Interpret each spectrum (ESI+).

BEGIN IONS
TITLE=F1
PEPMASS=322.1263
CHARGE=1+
95.0492 49 C6H7O+
99.0442 39 C5H7O2+
101.0598 37 C5H9O2+
123.0442 32 C7H7O2+
139.0728 190 C6H12NaO2+
151.0728 447 C7H12NaO2+
152.0778 29
163.1117 45 C11H15O+
181.1223 31 C11H17O2+
183.0991 198 C8H16NaO3+
210.1687 34
257.0446 39
274.9990 42
275.0555 34
281.0234 55
285.1487 36
303.1597 69
322.1265 999 C14H21NNaO6+ (precursor)
END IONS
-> The ion is C14H21NNaO6+. Another ion of the same compound would help confirm this. (p = 0.94). Eluted at 0.6 min.

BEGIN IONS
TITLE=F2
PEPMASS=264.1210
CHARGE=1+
67.0544 83 C5H7+
73.0285 94 C3H5O2+
81.0700 166 C6H9+
95.0856 164 C7H11+
99.0442 192 C5H7O2+
107.0856 132 C8H11+
109.1013 121 C8H13+
119.0856 52 C9H11+
120.0576 365 C8H8O+•
122.0714 59
123.1169 77 C9H15+
133.1013 61 C10H13+
147.1170 68 C11H15+
222.0819 119
223.0696 398
223.0945 999 C10H16NaO4+ (loss of C2H3N)
224.0969 59
245.2266 128
END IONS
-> The ion is C12H19NNaO4+. Another ion of the same compound would help confirm this. (p = 0.92). Eluted at 0.7 min.

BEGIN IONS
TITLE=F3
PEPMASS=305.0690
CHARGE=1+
67.0544 131 C5H7+
69.0337 97 C4H5O+
79.0543 336 C6H7+
83.0492 124 C5H7O+
85.0649 123 C5H9O+
94.0414 105 C6H6O+•
95.0492 999 C6H7O+
97.0285 773 C5H5O2+
107.0492 328 C7H7O+
113.0598 965 C6H9O2+
119.0493 181 C8H7O+
125.0598 102 C7H9O2+
135.0441 327 C8H7O2+
136.0522 291 C8H8O2+•
137.0600 122 C8H9O2+
139.0391 657 C7H7O3+
153.0548 214 C8H9O3+
179.0704 123 C10H11O3+
END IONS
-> Ion C12H17O7S+, likely [M+H]+ of C12H16O7S; structure open. Another ion of the same compound would help confirm this. (p = 0.91). Eluted at 0.9 min.

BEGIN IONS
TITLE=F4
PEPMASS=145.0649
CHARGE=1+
71.0493 61
85.0285 47
91.0543 63 C7H7+ (loss of C3H2O)
98.0602 30
99.0442 289
100.1121 34
115.0543 248 C9H7+ (loss of CH2O)
117.0700 714 C9H9+ (loss of CO)
118.0651 90
118.0733 54
122.0194 173
127.0391 90
145.0649 999 C10H9O+ (precursor)
END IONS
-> The ion is C10H9O+. (p = 1.00). Eluted at 1.6 min.

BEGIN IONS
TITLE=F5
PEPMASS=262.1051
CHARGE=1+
81.0700 52 C6H9+
95.0855 45 C7H11+
116.0706 215 C5H10NO2+
120.0809 182 C8H10N+
135.0442 45 C8H7O2+
177.0911 95 C11H13O2+ (loss of CH4NNaO2)
205.0860 80 C12H13O3+ (loss of H4NNaO)
217.0861 52
219.0653 47
221.0785 999 C10H14NaO4+ (loss of C2H3N)
222.0825 56
234.1246 104
245.2264 42
262.1078 133 C12H17NNaO4+ (precursor)
END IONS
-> The ion is C12H17NNaO4+. Another ion of the same compound would help confirm this. (p = 0.94). Eluted at 2.2 min.

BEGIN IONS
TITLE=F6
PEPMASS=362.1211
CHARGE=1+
81.0699 13 C6H9+
102.0915 15 C5H12NO+
116.0707 25 C5H10NO2+
120.0809 20 C8H10N+
123.0439 10 C7H7O2+
123.1169 16 C9H15+
146.1176 41 C7H16NO2+
147.1212 27
181.0855 19 C10H13O3+
183.1020 14 C10H15O3+
197.0809 21 C10H13O4+
214.0475 12 C10H9NNaO3+
217.0482 10 C10H10NaO4+
219.1505 10
261.1527 17
302.1000 77 C14H17NNaO5+ (loss of C2H4O2)
322.1256 13
362.1212 999 C16H21NNaO7+ (precursor)
END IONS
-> Ion C16H21NNaO7+, likely [M+Na]+ of C16H21NO7; structure open. Another ion of the same compound would help confirm this. (p = 0.91). Eluted at 2.6 min.

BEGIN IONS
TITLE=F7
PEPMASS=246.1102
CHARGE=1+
58.0655 60 C3H8N+
81.0700 66 C6H9+
86.0965 85 C5H12N+
116.1070 83 C6H14NO+
121.0649 155 C8H9O+
123.1169 111 C9H15+
125.0711 558
126.0746 59
130.0654 87 C9H8N+
171.1257 55
200.1466 46
205.0837 999 C10H14NaO3+ (loss of C2H3N)
206.0873 60
246.1116 80 C12H17NNaO3+ (precursor)
END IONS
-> The ion is C12H17NNaO3+. Another ion of the same compound would help confirm this. (p = 0.97). Eluted at 2.9 min.

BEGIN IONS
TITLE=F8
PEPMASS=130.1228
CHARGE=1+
60.0447 449 C2H6NO+ (loss of C5H10)
71.0857 109 C5H11+ (loss of C2H5NO)
84.0445 109
84.0808 24 C5H10N+ (loss of C2H6O)
88.1121 21 C5H14N+ (loss of C2H2O)
91.0543 28
103.0543 57
130.1228 999 C7H16NO+ (precursor)
END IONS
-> Ion C7H16NO+, likely [M+H]+ of C7H15NO; structure open. (p = 0.91). Eluted at 2.9 min.
Structure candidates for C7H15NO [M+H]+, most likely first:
N-(2-methylbutyl)acetamide, CCC(C)CNC(C)=O 0.11
N-pentylacetamide, CCCCCNC(C)=O 0.09
N-(3-Methylbutyl)acetamide, CC(=O)NCCC(C)C 0.07
not listed 0.73

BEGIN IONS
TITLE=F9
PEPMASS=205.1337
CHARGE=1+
105.0699 913 C8H9+
106.0732 52
122.0964 999 C8H12N+ (loss of C4H5NO)
123.0998 55
164.1070 800 C10H14NO+ (loss of C2H3N)
165.1104 56
END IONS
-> The ion is C12H17N2O+. (p = 1.00). Eluted at 3.2 min.

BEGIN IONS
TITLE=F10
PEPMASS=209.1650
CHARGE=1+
69.0336 25 C4H5O+
123.0441 22
163.0754 22
165.1387 465 C10H17N2+ (loss of C2H4O)
166.1424 23
191.0704 34
191.1544 316 C12H19N2+ (loss of H2O)
192.1579 20
209.1650 999 C12H21N2O+ (precursor)
END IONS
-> Ion C12H21N2O+, likely [M+H]+ of C12H20N2O; structure open. (p = 0.92). Eluted at 3.5 min.

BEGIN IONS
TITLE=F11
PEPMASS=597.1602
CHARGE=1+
203.0704 89 C12H11O3+
228.0596 86
230.0753 140
243.0652 182 C14H11O4+
247.0602 124
255.0653 253 C15H11O4+
258.0703 184
275.0553 89
287.0914 183
303.0861 99
307.0136 163
335.0086 91
370.1224 116
391.0713 214
392.0783 112
561.1342 87 C24H19N9O8+•
579.1499 402 C24H20FN10O7+ (loss of H2O)
597.1591 999 C24H22FN10O8+ (precursor)
END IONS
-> Formula C24H21FN10O8 ([M+H]+), rings plus double bonds: 19. No structure assigned. Eluted at 4.7 min.

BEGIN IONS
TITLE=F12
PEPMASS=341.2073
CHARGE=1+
55.0546 104 C4H7+
69.0700 85 C5H9+
90.0550 172 C3H8NO2+
97.1012 835 C7H13+
125.0962 999 C8H13O+
127.0502 105 C5H7N2O2+
128.0706 220 C6H10NO2+
156.1020 83 C8H14NO2+
167.1431 174 C11H19O+
169.1587 137 C11H21O+
173.0557 85 C6H9N2O4+
182.1176 77 C10H16NO2+
197.0923 158 C9H13N2O3+
224.1645 263 C13H22NO2+
252.1595 819 C14H22NO3+ (loss of C3H7NO2)
270.1702 151 C14H24NO4+ (loss of C3H5NO)
278.0503 76
341.2105 165 C17H29N2O5+ (precursor)
END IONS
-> Tentative composition C17H29N2O5+. (p = 0.81). Eluted at 4.7 min.

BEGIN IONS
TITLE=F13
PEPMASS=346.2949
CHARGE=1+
74.0237 236 C2H4NO2+
81.0699 198 C6H9+
88.0393 393 C3H6NO2+
95.0855 203 C7H11+
109.1012 242 C8H13+
121.1012 166 C9H13+
189.1638 130 C14H21+
222.2216 505
240.2322 427 C15H30NO+
264.2686 732 C18H34N+ (loss of CH6O4)
268.2272 300 C16H30NO2+ (loss of C3H10O2)
282.2790 668 C18H36NO+ (loss of CH2O2 + H2O)
286.2376 999 C16H32NO3+ (loss of C3H8O)
310.2739 526 C19H36NO2+ (loss of 2 H2O)
328.0637 177
328.2844 973 C19H38NO3+ (loss of H2O)
329.2108 204
329.2878 122
END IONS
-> Ion C19H40NO4+, likely [M+H]+ of C19H39NO4; structure open. (p = 0.86). Eluted at 5.0 min.

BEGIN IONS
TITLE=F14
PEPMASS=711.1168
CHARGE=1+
130.0652 113
154.0737 103
155.0816 307 C7H11N2O2+
183.0766 999 C8H11N2O3+
228.1133 379
231.0591 142
256.1081 106
266.0922 119
270.1238 265
281.1161 771
282.1228 316
283.0953 191
284.1031 784
298.1186 676
299.1252 192
300.1337 131
348.0471 434
400.1530 188
END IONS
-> The ion is C21H29N8O16P2+. (p = 1.00). Eluted at 5.7 min.

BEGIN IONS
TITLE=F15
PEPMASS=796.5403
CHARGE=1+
57.0702 478 C4H9+
87.0441 309 C4H7O2+
89.0597 999 C4H9O2+
121.0649 147 C8H9O+
130.0864 55
131.0704 115 C6H11O3+
133.0860 658 C6H13O3+
147.0805 117 C10H11O+
149.0961 49 C10H13O+
165.0911 89 C10H13O2+
175.0968 72 C8H15O4+
177.1124 233 C8H17O4+
221.1385 43 C10H21O5+
233.1902 236 C16H25O+
277.2163 290 C18H29O2+
321.2423 62 C20H33O3+
779.5150 51 C40H75O14+ (loss of NH3)
796.5425 89 C40H78NO14+ (precursor)
END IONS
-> Ion C40H78NO14+, likely [M+NH4]+ of C40H74O14; structure open. Likely class: Benzene and substituted derivatives. (p = 0.98). Eluted at 6.6 min.
Structure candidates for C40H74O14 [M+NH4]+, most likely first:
Triton X-100.13, CC(C)(C)CC(C)(C)c1ccc(OCCOCCOCCOCCOCCOCCOCCOCCOCCOCCOCCOCCOCCO)cc1 0.48
CCCCCCCCc1ccc(OCCOCCOCCOCCOCCOCCOCCOCCOCCOCCOCCOCCOCCO)cc1 0.15
not listed 0.37

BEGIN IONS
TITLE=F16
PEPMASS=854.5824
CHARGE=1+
71.0856 325 C5H11+
85.1012 205 C6H13+
87.0441 341 C4H7O2+
89.0597 999 C4H9O2+
121.0648 106 C8H9O+
131.0703 116 C6H11O3+
133.0860 663 C6H13O3+
154.0499 135 C7H8NO3+
175.0967 87 C8H15O4+
177.1123 207 C8H17O4+
210.1125 89 C11H16NO3+
247.2057 213 C17H27O+
291.2318 257 C19H31O2+
392.0664 233 C10H18NO15+
448.1291 254 C14H26NO15+
460.1291 183 C15H26NO15+
461.1349 80
854.5818 89 C43H84NO15+ (precursor)
END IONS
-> The ion is C43H84NO15+. (p = 0.93). Eluted at 7.0 min.

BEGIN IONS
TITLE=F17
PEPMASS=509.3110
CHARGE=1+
69.0700 122 C5H9+
123.0442 122 C7H7O2+
137.0598 135 C8H9O2+
165.0547 207 C9H9O3+
189.0548 183 C11H9O3+
347.2581 657 C22H35O3+
359.2583 256 C23H35O3+
389.2686 804 C24H37O4+
390.2718 118
413.2685 999 C26H37O4+ (loss of C2H8O4)
414.2724 153
443.2794 368 C27H39O5+ (loss of CH6O3)
455.2794 305 C28H39O5+ (loss of 3 H2O)
467.3122 643
468.3198 343
473.2908 135 C28H41O6+ (loss of 2 H2O)
491.3002 157 C28H43O7+ (loss of H2O)
509.3113 706 C28H45O8+ (precursor)
END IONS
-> The ion is C28H45O8+. (p = 0.98). Eluted at 7.2 min.

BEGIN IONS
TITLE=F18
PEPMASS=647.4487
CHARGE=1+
62.0603 22
71.0857 13 C5H11+
81.0700 14 C6H9+
89.0597 32
133.0860 17
195.0993 26 C9H16NaO3+
308.1466 29
322.1612 14
324.2893 20
333.2039 27 C18H30NaO4+
334.2063 16
335.2191 223 C18H32NaO4+
336.2229 28
351.2144 36 C18H32NaO5+
353.2299 31 C18H34NaO5+
535.3002 27
629.4370 28 C36H62NaO7+ (loss of H2O)
647.4486 999 C36H64NaO8+ (precursor)
END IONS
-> The ion is C36H64NaO8+. (p = 0.93). Eluted at 7.3 min.

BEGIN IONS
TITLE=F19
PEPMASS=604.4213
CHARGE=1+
57.0702 41 C4H9+
60.0447 748 C2H6NO+
67.0544 39 C5H7+
69.0701 43 C5H9+
71.0857 38 C5H11+
81.0700 53 C6H9+
83.0855 42 C6H11+
89.0597 68
95.0856 55 C7H11+
109.1014 43 C8H13+
133.0861 46
282.2792 164 C18H36NO+
293.2109 38 C18H29O3+
300.2897 144 C18H38NO2+
328.2846 50 C19H38NO3+
586.4105 88 C35H56NO6+ (loss of H2O)
587.4157 36
604.4213 999 C35H58NO7+ (precursor)
END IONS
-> Tentative composition C35H58NO7+. (p = 0.61). Eluted at 7.4 min.

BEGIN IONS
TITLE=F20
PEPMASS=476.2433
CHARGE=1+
69.0700 202 C5H9+
95.0856 175 C7H11+
107.0492 883 C7H7O+
109.1013 189 C8H13+
119.0857 200 C9H11+
127.1118 190 C8H15O+
147.1169 178 C11H15+
157.1013 224 C12H13+
171.1169 219 C13H15+
173.1326 192 C13H17+
227.1796 389 C17H23+
253.1591 231 C18H21O+
255.1745 999 C18H23O+
307.1691 260 C21H23O2+
315.2318 387
325.1798 303 C21H25O3+
328.1182 218 C18H18NO5+
476.2423 441 C29H34NO5+ (precursor)
END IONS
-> The ion is C29H34NO5+. (p = 0.98). Eluted at 8.0 min.
Structure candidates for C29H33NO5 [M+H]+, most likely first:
Xenoacremone B, C=CC1C=CC2C3CC(C)CC(C)C3C3Oc4ccc(cc4)CC4(O)NC(=O)C5(OC45)C(=O)C1C23 0.28
not listed 0.72

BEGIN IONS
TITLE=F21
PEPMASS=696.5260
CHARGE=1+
89.0597 159 C4H9O2+
100.1121 171
133.0860 96 C6H13O3+
200.1647 48 C11H22NO2+
210.1490 218 C12H20NO2+
224.1646 86 C13H22NO2+
228.1595 102 C12H22NO3+
309.2788 999 C20H37O2+
310.2822 119
END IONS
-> The ion is C36H74NO11+. Likely class: Fatty Acyls. (p = 1.00). Eluted at 8.5 min.

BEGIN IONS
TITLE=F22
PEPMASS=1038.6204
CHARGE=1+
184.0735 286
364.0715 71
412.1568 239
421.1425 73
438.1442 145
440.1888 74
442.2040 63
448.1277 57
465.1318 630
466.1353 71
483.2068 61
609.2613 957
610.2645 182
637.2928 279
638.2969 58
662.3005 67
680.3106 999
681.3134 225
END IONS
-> Not annotated. Eluted at 8.6 min.

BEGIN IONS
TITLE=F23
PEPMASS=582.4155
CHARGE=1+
67.0544 130 C5H7+
69.0700 226 C5H9+
79.0543 106 C6H7+
81.0699 231 C6H9+
83.0855 150 C6H11+
86.0600 562 C4H8NO+
95.0855 285 C7H11+
97.1012 126 C7H13+
105.0699 127 C8H9+
107.0856 105 C8H11+
109.1012 168 C8H13+
133.1012 129 C10H13+
147.1169 125 C11H15+
259.2421 124 C19H31+
276.2686 117 C19H34N+
288.1594 171 C17H22NO3+
294.2791 999 C19H36NO+
582.4156 570 C36H56NO5+ (precursor)
END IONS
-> Tentative composition C36H56NO5+. (p = 0.59). Eluted at 9.1 min.

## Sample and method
Instrument: Q Exactive
Run details: method: C18 reverse phase, positive ESI, Q Exactive; run type: pooled QC
Title: Chemical and Genetic Fungal Diversity
